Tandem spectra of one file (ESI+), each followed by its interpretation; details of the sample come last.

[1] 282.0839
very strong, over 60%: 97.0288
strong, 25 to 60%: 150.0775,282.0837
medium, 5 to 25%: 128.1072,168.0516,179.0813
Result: Likely formula C10H11N5O5 ([M+H]+, ion C10H12N5O5+). Eluted at 2.2 min.
Annotated peaks: m/z 97.0288 C5H5O2+ | m/z 150.0775 C6H8N5+ | m/z 168.0516 C5H6N5O2+ | m/z 179.0813 C9H11N2O2+ | m/z 282.0837 C10H12N5O5+ (precursor)
Candidates, with the chance of each: Nc1nc2c(nc3n2C2OC(CO3)C(O)C2O)c(=O)[nH]1 as [M+H]+ 17% | 8-hydroxyguanosine, Nc1nc2c([nH]c(=O)n2C2OC(CO)C(O)C2O)c(=O)[nH]1 as [M+H-H2O]+ 14% | none of these 69%

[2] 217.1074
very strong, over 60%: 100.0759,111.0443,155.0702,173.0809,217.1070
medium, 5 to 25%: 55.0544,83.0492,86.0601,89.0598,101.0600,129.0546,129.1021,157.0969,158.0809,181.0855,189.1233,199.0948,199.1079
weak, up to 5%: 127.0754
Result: No confident match or formula. Eluted at 2.4 min.

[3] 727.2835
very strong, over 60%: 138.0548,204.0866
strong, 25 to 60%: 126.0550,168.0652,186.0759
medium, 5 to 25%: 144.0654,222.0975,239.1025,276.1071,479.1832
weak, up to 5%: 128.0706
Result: Formula C28H47N4O16P ([M+H]+), rings plus double bonds: 8. No structure assigned. Eluted at 2.4 min.
Annotated peaks: m/z 126.0550 C6H8NO2+ | m/z 128.0706 C6H10NO2+ | m/z 138.0548 C7H8NO2+ | m/z 144.0654 C6H10NO3+ | m/z 168.0652 C8H10NO3+ | m/z 186.0759 C8H12NO4+ | m/z 204.0866 C8H14NO5+ | m/z 222.0975 C8H16NO6+ | m/z 239.1025 C11H15N2O4+ | m/z 276.1071 C11H18NO7+

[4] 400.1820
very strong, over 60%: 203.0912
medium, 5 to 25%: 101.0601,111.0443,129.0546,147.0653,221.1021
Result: Likely formula C15H26O11 ([M+NH4]+, ion C15H30NO11+). Eluted at 2.6 min.
Annotated peaks: m/z 101.0601 C5H9O2+ | m/z 111.0443 C6H7O2+ | m/z 129.0546 C6H9O3+ | m/z 147.0653 C6H11O4+ | m/z 203.0912 C9H15O5+ | m/z 221.1021 C9H17O6+

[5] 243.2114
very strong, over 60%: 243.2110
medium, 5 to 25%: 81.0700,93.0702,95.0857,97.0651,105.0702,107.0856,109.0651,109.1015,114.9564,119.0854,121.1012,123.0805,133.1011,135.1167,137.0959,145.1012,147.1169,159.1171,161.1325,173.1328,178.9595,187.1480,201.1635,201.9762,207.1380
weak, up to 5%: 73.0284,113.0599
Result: Composition C18H27+; not identified further. Eluted at 5.1 min.
Annotated peaks: m/z 81.0700 C6H9+ | m/z 93.0702 C7H9+ | m/z 95.0857 C7H11+ | m/z 105.0702 C8H9+ | m/z 107.0856 C8H11+ | m/z 109.1015 C8H13+ | m/z 119.0854 C9H11+ | m/z 121.1012 C9H13+ | m/z 133.1011 C10H13+ | m/z 135.1167 C10H15+ | m/z 145.1012 C11H13+ (C7H14 lost) | m/z 147.1169 C11H15+ (C7H12 lost) | m/z 159.1171 C12H15+ (C6H12 lost) | m/z 161.1325 C12H17+ (C6H10 lost) | m/z 173.1328 C13H17+ (C5H10 lost) | m/z 187.1480 C14H19+ (C4H8 lost) | m/z 201.1635 C15H21+ (C3H6 lost) | m/z 243.2110 C18H27+ (precursor)

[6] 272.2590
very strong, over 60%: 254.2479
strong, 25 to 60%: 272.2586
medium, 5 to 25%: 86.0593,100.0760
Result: Likely formula C16H33NO2 ([M+H]+, ion C16H34NO2+). Eluted at 5.7 min.
Annotated peaks: m/z 86.0593 C4H8NO+ | m/z 100.0760 C5H10NO+ | m/z 254.2479 C16H32NO+ (H2O lost) | m/z 272.2586 C16H34NO2+ (precursor)
Candidates for C16H33NO2 [M+H]+, with the chance of each: CCCCCCCCCCCCN1CCOC(O)C1 (in silico) 11% | none of these 89%

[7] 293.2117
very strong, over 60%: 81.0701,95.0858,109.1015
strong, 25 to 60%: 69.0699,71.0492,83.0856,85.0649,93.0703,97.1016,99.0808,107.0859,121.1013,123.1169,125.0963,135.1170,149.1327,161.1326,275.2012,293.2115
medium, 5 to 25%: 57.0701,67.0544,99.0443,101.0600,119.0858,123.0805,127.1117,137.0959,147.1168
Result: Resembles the [M+H-H2O]+ spectrum of FA 18:2;O (m/z 279.2319); the precursor differs by +O -H2. (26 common, 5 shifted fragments) Ion formula C18H29O3+. Suggests CH2 oxidized to a carbonyl. The link is tentative. Eluted at 5.8 min.
Annotated peaks: m/z 57.0701 C4H9+ | m/z 67.0544 C5H7+ | m/z 69.0699 C5H9+ | m/z 71.0492 C4H7O+ | m/z 81.0701 C6H9+ | m/z 83.0856 C6H11+ | m/z 85.0649 C5H9O+ | m/z 93.0703 C7H9+ | m/z 95.0858 C7H11+ | m/z 97.1016 C7H13+ | m/z 99.0808 C6H11O+ | m/z 107.0859 C8H11+ | m/z 109.1015 C8H13+ | m/z 119.0858 C9H11+ | m/z 121.1013 C9H13+ | m/z 123.0805 C8H11O+ | m/z 123.1169 C9H15+ | m/z 125.0963 C8H13O+ | m/z 135.1170 C10H15+ | m/z 137.0959 C9H13O+ | m/z 147.1168 C11H15+ | m/z 149.1327 C11H17+ | m/z 161.1326 C12H17+ | m/z 275.2012 C18H27O2+ (H2O lost) | m/z 293.2115 C18H29O3+ (precursor)

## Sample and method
Organism listed for the study: Cyanobacteria
Mass spectrometer: Q Exactive
Study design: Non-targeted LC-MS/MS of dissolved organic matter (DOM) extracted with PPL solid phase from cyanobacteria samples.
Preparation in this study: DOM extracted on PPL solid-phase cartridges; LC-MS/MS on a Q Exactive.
Material: dissolved organic matter PPL extract
Extract: PPL solid phase extraction
Project: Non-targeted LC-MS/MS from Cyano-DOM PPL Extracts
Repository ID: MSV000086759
